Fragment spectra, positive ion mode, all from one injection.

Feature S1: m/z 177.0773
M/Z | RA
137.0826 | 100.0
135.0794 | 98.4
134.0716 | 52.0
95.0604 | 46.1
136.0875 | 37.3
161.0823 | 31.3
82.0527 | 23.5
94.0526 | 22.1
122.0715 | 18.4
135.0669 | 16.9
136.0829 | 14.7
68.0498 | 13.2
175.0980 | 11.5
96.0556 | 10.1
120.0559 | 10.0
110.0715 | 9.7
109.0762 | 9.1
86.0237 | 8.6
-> Best ion formula, uncertain: C8H9N4O+. Retention 444 s.
Peak formulas, by exact mass: 135.0794 C7H9N3+• | 135.0669 C6H7N4+ (loss of C2H2O) | 134.0716 C7H8N3+ (loss of HNCO) | 122.0715 C6H8N3+ (loss of C2HNO) | 120.0559 C6H6N3+ (loss of C2H3NO) | 110.0715 C5H8N3+ (loss of C3HNO) | 109.0762 C6H9N2+ (loss of C2N2O) | 96.0556 C4H6N3+ (loss of C4H3NO) | 95.0604 C5H7N2+ (loss of C3H2N2O) | 94.0526 C5H6N2+• | 68.0498 C4H6N+

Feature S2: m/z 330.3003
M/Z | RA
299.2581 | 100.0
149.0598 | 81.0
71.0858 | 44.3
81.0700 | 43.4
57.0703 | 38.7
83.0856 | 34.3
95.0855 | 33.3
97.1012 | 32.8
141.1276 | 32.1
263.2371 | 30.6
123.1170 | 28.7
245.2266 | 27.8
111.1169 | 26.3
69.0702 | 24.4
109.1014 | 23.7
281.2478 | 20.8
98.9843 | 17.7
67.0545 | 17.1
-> Ion formula C19H40NO3+; adduct and structure open. Retention 414 s.
Peak formulas, by exact mass: 299.2581 C18H35O3+ (loss of CH5N) | 281.2478 C18H33O2+ (loss of CH7NO) | 263.2371 C18H31O+ (loss of CH9NO2) | 245.2266 C18H29+ (loss of CH11NO3) | 141.1276 C9H17O+ | 123.1170 C9H15+ | 111.1169 C8H15+ | 109.1014 C8H13+ | 97.1012 C7H13+ | 95.0855 C7H11+ | 83.0856 C6H11+ | 81.0700 C6H9+ | 71.0858 C5H11+ | 69.0702 C5H9+ | 67.0545 C5H7+ | 57.0703 C4H9+

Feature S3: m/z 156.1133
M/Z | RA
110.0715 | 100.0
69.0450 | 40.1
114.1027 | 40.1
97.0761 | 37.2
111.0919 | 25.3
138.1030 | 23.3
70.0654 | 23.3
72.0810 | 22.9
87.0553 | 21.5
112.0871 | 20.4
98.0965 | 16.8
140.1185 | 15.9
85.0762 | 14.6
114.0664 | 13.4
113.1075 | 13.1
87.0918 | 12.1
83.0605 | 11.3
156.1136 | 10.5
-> C7H14N3O+; most likely C7H13N3O as [M+H]+. No structure assigned. Retention 456 s.
Peak formulas, by exact mass: 156.1136 C7H14N3O+ (precursor) | 138.1030 C7H12N3+ (loss of H2O) | 114.1027 C5H12N3+ (loss of C2H2O) | 114.0664 C4H8N3O+ (loss of C3H6) | 113.1075 C6H13N2+ (loss of HNCO) | 112.0871 C5H10N3+ (loss of C2H4O) | 111.0919 C6H11N2+ (loss of CH3NO) | 110.0715 C5H8N3+ (loss of C2H6O) | 98.0965 C6H12N+ (loss of CH2N2O) | 97.0761 C5H9N2+ (loss of C2H5NO) | 87.0918 C4H11N2+ (loss of C3H3NO) | 87.0553 C3H7N2O+ (loss of C4H7N) | 85.0762 C4H9N2+ (loss of C3H5NO) | 83.0605 C4H7N2+ (loss of C3H7NO) | 72.0810 C4H10N+ (loss of C3H4N2O) | 70.0654 C4H8N+ (loss of C3H6N2O) | 69.0450 C3H5N2+ (loss of C4H9NO)

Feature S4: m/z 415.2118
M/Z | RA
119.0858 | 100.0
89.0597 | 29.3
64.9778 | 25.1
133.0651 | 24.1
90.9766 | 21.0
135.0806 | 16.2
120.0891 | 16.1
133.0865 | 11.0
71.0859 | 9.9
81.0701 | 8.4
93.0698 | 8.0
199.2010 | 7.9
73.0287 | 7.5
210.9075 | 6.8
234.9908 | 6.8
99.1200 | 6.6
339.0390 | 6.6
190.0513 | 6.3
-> Ion formula C24H31O6+; adduct and structure open. Retention 315 s.
Peak formulas, by exact mass: 135.0806 C9H11O+ | 133.0651 C9H9O+ | 119.0858 C9H11+ | 93.0698 C7H9+ | 81.0701 C6H9+ | 73.0287 C3H5O2+ | 71.0859 C5H11+

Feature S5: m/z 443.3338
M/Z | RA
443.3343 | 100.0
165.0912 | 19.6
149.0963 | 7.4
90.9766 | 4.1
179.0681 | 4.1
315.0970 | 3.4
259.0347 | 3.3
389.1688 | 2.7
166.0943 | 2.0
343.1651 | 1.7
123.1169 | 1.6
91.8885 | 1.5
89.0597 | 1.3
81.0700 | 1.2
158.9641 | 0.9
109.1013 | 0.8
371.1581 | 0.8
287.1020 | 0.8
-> C23H48NaO6+; most likely C23H48O6 as [M+Na]+. No structure assigned. Class: Organooxygen compounds. Another ion of the same compound would help confirm this. Retention 373 s.
Peak formulas, by exact mass: 443.3343 C23H48NaO6+ (precursor) | 165.0912 C10H13O2+ | 149.0963 C10H13O+ | 123.1169 C9H15+ | 109.1013 C8H13+ | 81.0700 C6H9+

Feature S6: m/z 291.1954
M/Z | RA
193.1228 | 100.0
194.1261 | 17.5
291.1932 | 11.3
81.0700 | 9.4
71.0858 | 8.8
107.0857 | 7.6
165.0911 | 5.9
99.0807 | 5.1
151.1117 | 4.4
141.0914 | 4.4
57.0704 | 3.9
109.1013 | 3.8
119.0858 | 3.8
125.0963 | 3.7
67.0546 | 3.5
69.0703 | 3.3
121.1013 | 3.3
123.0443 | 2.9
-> Ion formula C18H27O3+; adduct and structure open. Retention 320 s.
Peak formulas, by exact mass: 291.1932 C18H27O3+ (precursor) | 193.1228 C12H17O2+ (loss of C6H10O) | 165.0911 C10H13O2+ | 151.1117 C10H15O+ | 141.0914 C8H13O2+ | 107.0857 C8H11+ | 99.0807 C6H11O+ | 81.0700 C6H9+ | 71.0858 C5H11+

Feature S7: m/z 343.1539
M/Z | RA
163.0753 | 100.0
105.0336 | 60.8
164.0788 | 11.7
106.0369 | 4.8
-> Ion formula C20H23O5+; adduct and structure open. Class: Benzene and substituted derivatives. Retention 330 s.
Peak formulas, by exact mass: 163.0753 C10H11O2+ | 105.0336 C7H5O+

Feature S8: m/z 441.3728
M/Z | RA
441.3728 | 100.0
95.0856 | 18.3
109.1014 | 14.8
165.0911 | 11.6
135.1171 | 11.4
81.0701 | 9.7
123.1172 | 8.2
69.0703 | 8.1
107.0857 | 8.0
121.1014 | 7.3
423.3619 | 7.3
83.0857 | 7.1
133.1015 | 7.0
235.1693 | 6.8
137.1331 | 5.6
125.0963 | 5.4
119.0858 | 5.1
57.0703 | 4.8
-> [M+H]+ of C30H48O2. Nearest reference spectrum 11-oxo-alpha-amyrin, C12C(=O)C=C3C4C(C)C(C)CCC4(C)CCC3(C)C1(C)CCC1C(C)(C)C(O)CCC12C; the fit is partial, so an isomer is as likely. Retention 445 s.
Peak formulas, by exact mass: 441.3728 C30H49O2+ (precursor) | 423.3619 C30H47O+ (loss of H2O) | 235.1693 C15H23O2+ | 137.1331 C10H17+ | 135.1171 C10H15+ | 133.1015 C10H13+ | 123.1172 C9H15+ | 121.1014 C9H13+ | 119.0858 C9H11+ | 109.1014 C8H13+ | 107.0857 C8H11+ | 95.0856 C7H11+ | 83.0857 C6H11+ | 81.0701 C6H9+ | 69.0703 C5H9+ | 57.0703 C4H9+

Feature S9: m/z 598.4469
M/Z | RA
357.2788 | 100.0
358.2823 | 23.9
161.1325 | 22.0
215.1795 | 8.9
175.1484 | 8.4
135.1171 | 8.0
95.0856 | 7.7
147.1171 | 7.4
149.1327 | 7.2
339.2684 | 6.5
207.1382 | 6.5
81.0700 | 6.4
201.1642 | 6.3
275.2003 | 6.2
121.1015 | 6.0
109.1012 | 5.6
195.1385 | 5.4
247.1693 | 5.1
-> C37H60NO5+; most likely C37H56O5 as [M+NH4]+. No structure assigned. Retention 439 s.
Peak formulas, by exact mass: 357.2788 C24H37O2+ | 339.2684 C24H35O+ | 275.2003 C18H27O2+ | 247.1693 C16H23O2+ | 215.1795 C16H23+ | 207.1382 C13H19O2+ | 201.1642 C15H21+ | 195.1385 C12H19O2+ | 175.1484 C13H19+ | 161.1325 C12H17+ | 149.1327 C11H17+ | 147.1171 C11H15+ | 135.1171 C10H15+ | 121.1015 C9H13+ | 109.1012 C8H13+ | 95.0856 C7H11+ | 81.0700 C6H9+

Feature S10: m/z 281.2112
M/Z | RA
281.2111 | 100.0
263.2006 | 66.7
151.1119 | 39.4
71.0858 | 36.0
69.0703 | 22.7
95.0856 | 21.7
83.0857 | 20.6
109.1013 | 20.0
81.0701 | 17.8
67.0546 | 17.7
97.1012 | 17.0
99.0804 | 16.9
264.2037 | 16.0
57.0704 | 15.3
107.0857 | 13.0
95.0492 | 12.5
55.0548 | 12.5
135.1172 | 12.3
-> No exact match. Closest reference: FA 18:3;O ([M+H]+ 295.2268), shifted by -14.0157 (-CH2). Ion C17H29O3+, neutral C17H28O3. Most simply one CH2 fewer (demethylated form or lower homolog), position undetermined. The link is tentative. Retention 294 s.
Peak formulas, by exact mass: 281.2111 C17H29O3+ (precursor) | 263.2006 C17H27O2+ (loss of H2O) | 151.1119 C10H15O+ | 135.1172 C10H15+ | 109.1013 C8H13+ | 107.0857 C8H11+ | 99.0804 C6H11O+ | 97.1012 C7H13+ | 95.0856 C7H11+ | 95.0492 C6H7O+ | 83.0857 C6H11+ | 81.0701 C6H9+ | 71.0858 C5H11+ | 69.0703 C5H9+ | 67.0546 C5H7+ | 57.0704 C4H9+ | 55.0548 C4H7+

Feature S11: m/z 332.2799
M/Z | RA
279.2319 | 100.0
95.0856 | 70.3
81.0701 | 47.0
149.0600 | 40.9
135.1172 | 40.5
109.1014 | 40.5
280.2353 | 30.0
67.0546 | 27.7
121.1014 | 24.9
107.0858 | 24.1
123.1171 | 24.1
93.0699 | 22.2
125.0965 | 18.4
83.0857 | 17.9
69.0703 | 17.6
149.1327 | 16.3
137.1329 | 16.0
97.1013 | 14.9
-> C18H38NO4+; most likely C18H34O4 as [M+NH4]+. No structure assigned. Retention 286 s.
Peak formulas, by exact mass: 279.2319 C18H31O2+ (loss of 2 H2O + NH3) | 149.1327 C11H17+ | 137.1329 C10H17+ | 135.1172 C10H15+ | 125.0965 C8H13O+ | 123.1171 C9H15+ | 121.1014 C9H13+ | 109.1014 C8H13+ | 107.0858 C8H11+ | 97.1013 C7H13+ | 95.0856 C7H11+ | 93.0699 C7H9+ | 83.0857 C6H11+ | 81.0701 C6H9+ | 69.0703 C5H9+ | 67.0546 C5H7+

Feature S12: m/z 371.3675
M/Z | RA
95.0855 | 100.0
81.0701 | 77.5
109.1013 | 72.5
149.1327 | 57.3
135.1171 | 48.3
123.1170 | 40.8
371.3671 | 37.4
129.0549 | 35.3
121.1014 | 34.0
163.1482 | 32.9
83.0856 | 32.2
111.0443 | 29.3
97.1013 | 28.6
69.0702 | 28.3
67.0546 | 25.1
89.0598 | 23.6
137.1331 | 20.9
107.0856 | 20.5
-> Ion formula C27H47+; adduct and structure open. Class: Steroids and steroid derivatives. Retention 468 s.
Peak formulas, by exact mass: 371.3671 C27H47+ (precursor) | 163.1482 C12H19+ | 149.1327 C11H17+ | 137.1331 C10H17+ | 135.1171 C10H15+ | 123.1170 C9H15+ | 121.1014 C9H13+ | 109.1013 C8H13+ | 107.0856 C8H11+ | 97.1013 C7H13+ | 95.0855 C7H11+ | 83.0856 C6H11+ | 81.0701 C6H9+ | 69.0702 C5H9+ | 67.0546 C5H7+

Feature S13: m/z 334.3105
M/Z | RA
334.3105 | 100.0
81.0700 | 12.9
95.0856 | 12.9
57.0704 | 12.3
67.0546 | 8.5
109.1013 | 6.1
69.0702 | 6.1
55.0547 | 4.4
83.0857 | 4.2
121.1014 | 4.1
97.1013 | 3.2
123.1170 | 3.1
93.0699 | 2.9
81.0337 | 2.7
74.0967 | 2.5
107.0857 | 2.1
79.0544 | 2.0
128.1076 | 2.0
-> Ion formula C22H40NO+; adduct and structure open. Class: Fatty Acyls. Retention 424 s.
Peak formulas, by exact mass: 334.3105 C22H40NO+ (precursor) | 128.1076 C7H14NO+ | 123.1170 C9H15+ | 121.1014 C9H13+ | 109.1013 C8H13+ | 107.0857 C8H11+ | 97.1013 C7H13+ | 95.0856 C7H11+ | 93.0699 C7H9+ | 83.0857 C6H11+ | 81.0700 C6H9+ | 81.0337 C5H5O+ | 79.0544 C6H7+ | 74.0967 C4H12N+ | 69.0702 C5H9+ | 67.0546 C5H7+ | 57.0704 C4H9+ | 55.0547 C4H7+

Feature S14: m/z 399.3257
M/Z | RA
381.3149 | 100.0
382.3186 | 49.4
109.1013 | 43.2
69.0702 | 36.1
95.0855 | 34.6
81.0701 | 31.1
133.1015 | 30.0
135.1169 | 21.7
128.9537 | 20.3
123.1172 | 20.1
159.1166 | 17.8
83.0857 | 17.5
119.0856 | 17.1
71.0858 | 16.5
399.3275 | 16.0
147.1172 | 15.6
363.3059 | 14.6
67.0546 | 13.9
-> Ion formula C27H43O2+; adduct and structure open. Class: Steroids and steroid derivatives. Retention 403 s.
Structure candidates for C27H46O4 [M+H-2H2O]+, most likely first: 6% CC(CCCC(C)(C)O)C1CCC2C3CC(=O)C4(O)CC(O)CCC4(C)C3CCC12C | 5% CC(CCCC(C)(C)O)C1CCC2C3CC(=O)C4C(O)C(O)CCC4(C)C3CCC12C | 89% other
Peak formulas, by exact mass: 399.3275 C27H43O2+ (precursor) | 381.3149 C27H41O+ (loss of H2O) | 363.3059 C27H39+ (loss of 2 H2O) | 159.1166 C12H15+ | 147.1172 C11H15+ | 135.1169 C10H15+ | 133.1015 C10H13+ | 123.1172 C9H15+ | 119.0856 C9H11+ | 109.1013 C8H13+ | 95.0855 C7H11+ | 83.0857 C6H11+ | 81.0701 C6H9+ | 71.0858 C5H11+ | 69.0702 C5H9+ | 67.0546 C5H7+

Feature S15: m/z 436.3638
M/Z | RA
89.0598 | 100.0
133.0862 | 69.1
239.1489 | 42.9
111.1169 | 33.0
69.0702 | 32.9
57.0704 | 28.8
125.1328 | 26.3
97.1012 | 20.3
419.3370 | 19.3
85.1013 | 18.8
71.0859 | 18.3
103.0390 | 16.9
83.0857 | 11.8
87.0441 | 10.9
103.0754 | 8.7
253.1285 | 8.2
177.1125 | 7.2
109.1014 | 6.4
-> C23H50NO6+; most likely C23H46O6 as [M+NH4]+. No structure assigned. Class: Organooxygen compounds. Retention 349 s.
Structure candidates for C23H46O6 [M+NH4]+, most likely first: 7% CCCCCCCCCCCC1COCCOCCOCCOCCOCCO1 (in silico) | 5% CCCCCCCCCCCC=COCCOCCOCCOCCOCCO (in silico) | 88% other
Peak formulas, by exact mass: 419.3370 C23H47O6+ (loss of NH3) | 239.1489 C10H23O6+ | 125.1328 C9H17+ | 111.1169 C8H15+ | 109.1014 C8H13+ | 103.0754 C5H11O2+ | 103.0390 C4H7O3+ | 97.1012 C7H13+ | 87.0441 C4H7O2+ | 85.1013 C6H13+ | 83.0857 C6H11+ | 71.0859 C5H11+ | 69.0702 C5H9+ | 57.0704 C4H9+

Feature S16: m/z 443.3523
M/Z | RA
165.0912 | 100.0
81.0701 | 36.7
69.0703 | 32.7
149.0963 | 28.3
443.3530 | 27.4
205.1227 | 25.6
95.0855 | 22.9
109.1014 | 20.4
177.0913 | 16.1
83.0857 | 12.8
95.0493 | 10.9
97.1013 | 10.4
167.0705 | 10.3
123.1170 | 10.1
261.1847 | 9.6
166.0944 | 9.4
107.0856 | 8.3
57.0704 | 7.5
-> Ion formula C29H47O3+; adduct and structure open. Class: Prenol lipids. Retention 427 s.
Peak formulas, by exact mass: 443.3530 C29H47O3+ (precursor) | 261.1847 C17H25O2+ | 205.1227 C13H17O2+ | 177.0913 C11H13O2+ | 167.0705 C9H11O3+ | 165.0912 C10H13O2+ | 149.0963 C10H13O+ | 123.1170 C9H15+ | 109.1014 C8H13+ | 107.0856 C8H11+ | 97.1013 C7H13+ | 95.0855 C7H11+ | 95.0493 C6H7O+ | 83.0857 C6H11+ | 81.0701 C6H9+ | 69.0703 C5H9+ | 57.0704 C4H9+

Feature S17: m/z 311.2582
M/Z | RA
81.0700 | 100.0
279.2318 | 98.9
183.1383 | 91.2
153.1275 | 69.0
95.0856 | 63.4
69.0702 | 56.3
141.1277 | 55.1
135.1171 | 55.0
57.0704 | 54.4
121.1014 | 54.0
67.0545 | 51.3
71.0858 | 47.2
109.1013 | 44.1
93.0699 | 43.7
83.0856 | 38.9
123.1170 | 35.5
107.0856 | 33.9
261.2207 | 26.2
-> Ion formula C19H35O3+; adduct and structure open. Retention 399 s.
Peak formulas, by exact mass: 279.2318 C18H31O2+ (loss of CH4O) | 261.2207 C18H29O+ (loss of CH6O2) | 183.1383 C11H19O2+ | 153.1275 C10H17O+ | 141.1277 C9H17O+ | 135.1171 C10H15+ | 123.1170 C9H15+ | 121.1014 C9H13+ | 109.1013 C8H13+ | 107.0856 C8H11+ | 95.0856 C7H11+ | 93.0699 C7H9+ | 83.0856 C6H11+ | 81.0700 C6H9+ | 71.0858 C5H11+ | 69.0702 C5H9+ | 67.0545 C5H7+ | 57.0704 C4H9+

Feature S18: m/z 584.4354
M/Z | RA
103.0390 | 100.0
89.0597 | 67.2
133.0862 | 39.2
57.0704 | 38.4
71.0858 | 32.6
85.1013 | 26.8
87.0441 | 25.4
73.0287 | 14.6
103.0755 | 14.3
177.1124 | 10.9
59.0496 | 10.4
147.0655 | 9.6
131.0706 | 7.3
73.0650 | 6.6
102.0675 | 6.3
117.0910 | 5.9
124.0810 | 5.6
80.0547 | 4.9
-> C29H62NO10+; most likely C29H58O10 as [M+NH4]+. No structure assigned. Class: Carboxylic acids and derivatives. Retention 359 s.
Structure candidates for C29H58O10 [M+NH4]+, most likely first: 50% CCCCCCCCCCCCCOCCOCCOCCOCCOCCOCCOCCOCC(=O)O | 50% other
Peak formulas, by exact mass: 177.1124 C8H17O4+ | 147.0655 C6H11O4+ | 133.0862 C6H13O3+ | 131.0706 C6H11O3+ | 117.0910 C6H13O2+ | 103.0755 C5H11O2+ | 103.0390 C4H7O3+ | 89.0597 C4H9O2+ | 87.0441 C4H7O2+ | 85.1013 C6H13+ | 73.0650 C4H9O+ | 73.0287 C3H5O2+ | 71.0858 C5H11+ | 59.0496 C3H7O+ | 57.0704 C4H9+

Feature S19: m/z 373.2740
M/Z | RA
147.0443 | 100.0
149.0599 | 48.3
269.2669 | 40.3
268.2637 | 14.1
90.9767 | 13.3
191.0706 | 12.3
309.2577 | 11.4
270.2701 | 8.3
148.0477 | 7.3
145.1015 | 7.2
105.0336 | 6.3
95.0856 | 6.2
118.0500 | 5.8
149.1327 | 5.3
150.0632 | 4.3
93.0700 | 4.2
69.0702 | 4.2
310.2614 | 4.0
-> Ion formula C24H37O3+; adduct and structure open. Class: Steroids and steroid derivatives. Retention 282 s.
Structure candidates, most likely first: 6% CC(CCC(=O)O)C1CCC2C3CCC4CC=CCC4(C)C3CC(=O)C12C as [M+H]+ (in silico) | 4% 12-Ketolithocholic acid, CC(CCC(=O)O)C1CCC2C3CCC4CC(O)CCC4(C)C3CC(=O)C12C as [M+H-H2O]+ | 90% other
Peak formulas, by exact mass: 309.2577 C23H33+ (loss of CH2O2 + H2O) | 191.0706 C11H11O3+ | 149.1327 C11H17+ | 149.0599 C9H9O2+ | 147.0443 C9H7O2+ | 145.1015 C11H13+ | 105.0336 C7H5O+ | 95.0856 C7H11+ | 93.0700 C7H9+ | 69.0702 C5H9+

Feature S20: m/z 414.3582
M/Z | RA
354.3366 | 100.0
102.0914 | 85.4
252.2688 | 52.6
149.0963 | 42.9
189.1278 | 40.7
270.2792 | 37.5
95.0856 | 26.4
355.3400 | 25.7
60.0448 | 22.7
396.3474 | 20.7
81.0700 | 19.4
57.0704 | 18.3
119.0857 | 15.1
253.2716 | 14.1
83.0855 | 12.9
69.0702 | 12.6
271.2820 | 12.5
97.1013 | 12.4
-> Ion formula C24H48NO4+; adduct and structure open. Retention 407 s.
Peak formulas, by exact mass: 396.3474 C24H46NO3+ (loss of H2O) | 354.3366 C22H44NO2+ (loss of C2H4O2) | 270.2792 C17H36NO+ | 252.2688 C17H34N+ | 189.1278 C13H17O+ | 149.0963 C10H13O+ | 119.0857 C9H11+ | 102.0914 C5H12NO+ | 97.1013 C7H13+ | 95.0856 C7H11+ | 83.0855 C6H11+ | 81.0700 C6H9+ | 69.0702 C5H9+ | 60.0448 C2H6NO+ | 57.0704 C4H9+

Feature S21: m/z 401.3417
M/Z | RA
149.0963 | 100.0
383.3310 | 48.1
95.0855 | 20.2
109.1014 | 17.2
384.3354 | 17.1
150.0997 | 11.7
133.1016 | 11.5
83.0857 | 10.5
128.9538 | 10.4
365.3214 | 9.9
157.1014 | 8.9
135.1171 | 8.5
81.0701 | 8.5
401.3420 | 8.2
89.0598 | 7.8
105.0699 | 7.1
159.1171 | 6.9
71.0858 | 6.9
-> Ion formula C27H45O2+; adduct and structure open. Class: Steroids and steroid derivatives. Retention 428 s.
Peak formulas, by exact mass: 401.3420 C27H45O2+ (precursor) | 383.3310 C27H43O+ (loss of H2O) | 365.3214 C27H41+ (loss of 2 H2O) | 159.1171 C12H15+ | 157.1014 C12H13+ | 149.0963 C10H13O+ | 135.1171 C10H15+ | 133.1016 C10H13+ | 109.1014 C8H13+ | 105.0699 C8H9+ | 95.0855 C7H11+ | 83.0857 C6H11+ | 81.0701 C6H9+ | 71.0858 C5H11+

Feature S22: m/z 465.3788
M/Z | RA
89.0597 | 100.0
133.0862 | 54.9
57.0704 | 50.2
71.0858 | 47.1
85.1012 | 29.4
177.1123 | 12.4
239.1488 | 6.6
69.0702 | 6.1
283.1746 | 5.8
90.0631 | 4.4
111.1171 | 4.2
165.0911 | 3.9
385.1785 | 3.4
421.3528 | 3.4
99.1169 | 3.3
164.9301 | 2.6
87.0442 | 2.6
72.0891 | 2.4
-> C25H53O7+; most likely C25H52O7 as [M+H]+. No structure assigned. Retention 361 s.
Structure candidates for C25H52O7 [M+H]+, most likely first: 30% CCCCCCCCCCCCCOCCOCCOCCOCCOCCOCCO | 12% CC(C)CCCCCCCCCCOCCOCCOCCOCCOCCOCCO | 58% other
Peak formulas, by exact mass: 283.1746 C12H27O7+ | 239.1488 C10H23O6+ | 111.1171 C8H15+ | 85.1012 C6H13+ | 71.0858 C5H11+ | 69.0702 C5H9+ | 57.0704 C4H9+

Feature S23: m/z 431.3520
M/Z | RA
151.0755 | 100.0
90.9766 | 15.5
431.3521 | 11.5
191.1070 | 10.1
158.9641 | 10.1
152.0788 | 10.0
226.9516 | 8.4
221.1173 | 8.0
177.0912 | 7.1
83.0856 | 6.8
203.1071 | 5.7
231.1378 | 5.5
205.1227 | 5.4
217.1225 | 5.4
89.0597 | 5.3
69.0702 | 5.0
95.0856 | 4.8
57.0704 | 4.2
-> Ion formula C28H47O3+; adduct and structure open. Class: Prenol lipids. Retention 372 s.
Peak formulas, by exact mass: 431.3521 C28H47O3+ (precursor) | 231.1378 C15H19O2+ | 221.1173 C13H17O3+ | 217.1225 C14H17O2+ | 205.1227 C13H17O2+ | 203.1071 C13H15O2+ | 191.1070 C12H15O2+ | 177.0912 C11H13O2+ | 151.0755 C9H11O2+ | 95.0856 C7H11+ | 83.0856 C6H11+ | 69.0702 C5H9+ | 57.0704 C4H9+

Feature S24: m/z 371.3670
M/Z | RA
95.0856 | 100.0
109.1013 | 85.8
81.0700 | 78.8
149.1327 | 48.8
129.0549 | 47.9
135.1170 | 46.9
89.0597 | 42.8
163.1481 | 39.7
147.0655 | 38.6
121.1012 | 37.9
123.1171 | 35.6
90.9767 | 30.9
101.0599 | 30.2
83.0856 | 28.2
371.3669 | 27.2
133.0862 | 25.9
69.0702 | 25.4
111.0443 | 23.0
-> Ion formula C27H47+; adduct and structure open. Class: Steroids and steroid derivatives. Retention 492 s.
Peak formulas, by exact mass: 371.3669 C27H47+ (precursor) | 163.1481 C12H19+ | 149.1327 C11H17+ | 135.1170 C10H15+ | 123.1171 C9H15+ | 121.1012 C9H13+ | 109.1013 C8H13+ | 95.0856 C7H11+ | 83.0856 C6H11+ | 81.0700 C6H9+ | 69.0702 C5H9+

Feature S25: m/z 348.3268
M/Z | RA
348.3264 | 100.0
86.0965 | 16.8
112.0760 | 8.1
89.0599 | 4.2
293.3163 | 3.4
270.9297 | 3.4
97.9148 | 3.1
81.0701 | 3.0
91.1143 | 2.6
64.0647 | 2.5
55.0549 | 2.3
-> Ion formula C23H42NO+; adduct and structure open. Retention 452 s.
Peak formulas, by exact mass: 348.3264 C23H42NO+ (precursor) | 112.0760 C6H10NO+ | 86.0965 C5H12N+ | 81.0701 C6H9+ | 55.0549 C4H7+

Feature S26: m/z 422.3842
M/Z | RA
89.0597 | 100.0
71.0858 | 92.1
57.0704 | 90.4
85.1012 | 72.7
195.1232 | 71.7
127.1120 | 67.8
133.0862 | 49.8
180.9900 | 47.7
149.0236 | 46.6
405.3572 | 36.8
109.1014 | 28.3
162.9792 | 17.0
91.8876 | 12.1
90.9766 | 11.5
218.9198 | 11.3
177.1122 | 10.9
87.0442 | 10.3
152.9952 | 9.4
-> C23H52NO5+; most likely C23H48O5 as [M+NH4]+. No structure assigned. Class: Organooxygen compounds. Retention 392 s.
Structure candidates for C23H48O5 [M+NH4]+, most likely first: 30% 2-[2-[2-(2-pentadecoxyethoxy)ethoxy]ethoxy]ethanol, CCCCCCCCCCCCCCCOCCOCCOCCOCCO | 70% other
Peak formulas, by exact mass: 405.3572 C23H49O5+ (loss of NH3) | 195.1232 C8H19O5+ | 127.1120 C8H15O+ | 109.1014 C8H13+ | 87.0442 C4H7O2+ | 85.1012 C6H13+ | 71.0858 C5H11+ | 57.0704 C4H9+

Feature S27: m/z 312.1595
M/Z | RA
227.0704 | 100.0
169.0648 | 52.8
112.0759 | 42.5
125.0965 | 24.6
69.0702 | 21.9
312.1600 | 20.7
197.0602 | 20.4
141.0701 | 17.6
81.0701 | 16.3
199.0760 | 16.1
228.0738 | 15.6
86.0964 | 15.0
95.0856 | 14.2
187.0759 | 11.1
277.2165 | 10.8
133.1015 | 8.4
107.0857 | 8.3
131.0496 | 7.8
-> Ion formula C19H22NO3+; adduct and structure open. Class: Benzodioxoles. Retention 302 s.
Peak formulas, by exact mass: 312.1600 C19H22NO3+ (precursor) | 227.0704 C14H11O3+ (loss of C5H11N) | 199.0760 C13H11O2+ | 197.0602 C13H9O2+ | 187.0759 C12H11O2+ | 169.0648 C12H9O+ | 141.0701 C11H9+ | 133.1015 C10H13+ | 131.0496 C9H7O+ | 125.0965 C8H13O+ | 112.0759 C6H10NO+ | 107.0857 C8H11+ | 95.0856 C7H11+ | 86.0964 C5H12N+ | 81.0701 C6H9+ | 69.0702 C5H9+

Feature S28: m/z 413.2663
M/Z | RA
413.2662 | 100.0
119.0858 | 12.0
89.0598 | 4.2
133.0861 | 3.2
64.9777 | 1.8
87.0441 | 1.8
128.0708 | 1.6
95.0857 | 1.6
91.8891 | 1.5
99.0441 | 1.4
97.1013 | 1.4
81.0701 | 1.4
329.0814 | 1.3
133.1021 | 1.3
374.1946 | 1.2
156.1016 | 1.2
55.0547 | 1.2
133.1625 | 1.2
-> Ion formula C24H38NaO4+; adduct and structure open. Retention 282 s.
Peak formulas, by exact mass: 413.2662 C24H38NaO4+ (precursor) | 133.1021 C10H13+ | 119.0858 C9H11+ | 99.0441 C5H7O2+ | 97.1013 C7H13+ | 95.0857 C7H11+ | 87.0441 C4H7O2+ | 81.0701 C6H9+ | 55.0547 C4H7+

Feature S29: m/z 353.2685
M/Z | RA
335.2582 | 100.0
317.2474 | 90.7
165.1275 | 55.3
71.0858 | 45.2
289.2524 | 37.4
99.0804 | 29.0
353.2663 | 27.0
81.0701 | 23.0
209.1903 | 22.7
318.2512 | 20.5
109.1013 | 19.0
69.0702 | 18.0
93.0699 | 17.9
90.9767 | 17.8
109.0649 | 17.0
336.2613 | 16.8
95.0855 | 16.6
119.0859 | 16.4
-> Ion formula C21H37O4+; adduct and structure open. Retention 347 s.
Peak formulas, by exact mass: 353.2663 C21H37O4+ (precursor) | 335.2582 C21H35O3+ (loss of H2O) | 317.2474 C21H33O2+ (loss of 2 H2O) | 289.2524 C20H33O+ (loss of CH2O2 + H2O) | 209.1903 C14H25O+ | 165.1275 C11H17O+ | 119.0859 C9H11+ | 109.1013 C8H13+ | 109.0649 C7H9O+ | 99.0804 C6H11O+ | 95.0855 C7H11+ | 93.0699 C7H9+ | 81.0701 C6H9+ | 71.0858 C5H11+ | 69.0702 C5H9+

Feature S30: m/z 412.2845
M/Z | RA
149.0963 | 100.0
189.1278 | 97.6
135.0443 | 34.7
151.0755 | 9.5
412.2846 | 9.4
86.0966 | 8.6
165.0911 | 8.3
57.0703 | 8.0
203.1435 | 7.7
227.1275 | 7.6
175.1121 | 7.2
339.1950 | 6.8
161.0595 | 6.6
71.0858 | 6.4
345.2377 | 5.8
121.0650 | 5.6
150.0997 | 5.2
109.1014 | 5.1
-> Ion formula C26H38NO3+; adduct and structure open. Class: Benzodioxoles. Retention 398 s.
Peak formulas, by exact mass: 412.2846 C26H38NO3+ (precursor) | 339.1950 C22H27O3+ (loss of C4H11N) | 203.1435 C14H19O+ | 189.1278 C13H17O+ | 175.1121 C12H15O+ | 165.0911 C10H13O2+ | 161.0595 C10H9O2+ | 151.0755 C9H11O2+ | 149.0963 C10H13O+ | 135.0443 C8H7O2+ | 121.0650 C8H9O+ | 109.1014 C8H13+ | 86.0966 C5H12N+ | 71.0858 C5H11+ | 57.0703 C4H9+

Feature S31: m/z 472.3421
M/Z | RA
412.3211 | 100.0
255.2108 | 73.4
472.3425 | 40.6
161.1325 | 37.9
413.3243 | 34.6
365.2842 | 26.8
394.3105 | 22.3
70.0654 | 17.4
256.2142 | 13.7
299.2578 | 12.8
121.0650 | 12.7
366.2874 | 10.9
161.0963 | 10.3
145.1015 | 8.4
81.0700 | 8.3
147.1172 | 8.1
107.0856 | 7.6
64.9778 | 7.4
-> Ion formula C29H46NO4+; adduct and structure open. Class: Steroids and steroid derivatives. Retention 311 s.
Peak formulas, by exact mass: 472.3425 C29H46NO4+ (precursor) | 412.3211 C27H42NO2+ (loss of C2H4O2) | 394.3105 C27H40NO+ (loss of C2H6O3) | 365.2842 C26H37O+ | 299.2578 C18H35O3+ | 255.2108 C19H27+ | 161.1325 C12H17+ | 161.0963 C11H13O+ | 147.1172 C11H15+ | 145.1015 C11H13+ | 121.0650 C8H9O+ | 107.0856 C8H11+ | 81.0700 C6H9+ | 70.0654 C4H8N+

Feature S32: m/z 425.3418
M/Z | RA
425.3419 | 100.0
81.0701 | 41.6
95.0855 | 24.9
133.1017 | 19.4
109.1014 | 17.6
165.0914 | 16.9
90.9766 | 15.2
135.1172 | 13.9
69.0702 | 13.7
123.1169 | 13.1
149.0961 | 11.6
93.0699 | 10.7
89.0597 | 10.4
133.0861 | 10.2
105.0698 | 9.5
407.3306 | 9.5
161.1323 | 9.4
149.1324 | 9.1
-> Ion formula C29H45O2+; adduct and structure open. Retention 439 s.
Peak formulas, by exact mass: 425.3419 C29H45O2+ (precursor) | 407.3306 C29H43O+ (loss of H2O) | 165.0914 C10H13O2+ | 161.1323 C12H17+ | 149.1324 C11H17+ | 149.0961 C10H13O+ | 135.1172 C10H15+ | 133.1017 C10H13+ | 123.1169 C9H15+ | 109.1014 C8H13+ | 105.0698 C8H9+ | 95.0855 C7H11+ | 93.0699 C7H9+ | 81.0701 C6H9+ | 69.0702 C5H9+

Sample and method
Sample origin: Homo sapiens
Acquired on: Q Exactive
Study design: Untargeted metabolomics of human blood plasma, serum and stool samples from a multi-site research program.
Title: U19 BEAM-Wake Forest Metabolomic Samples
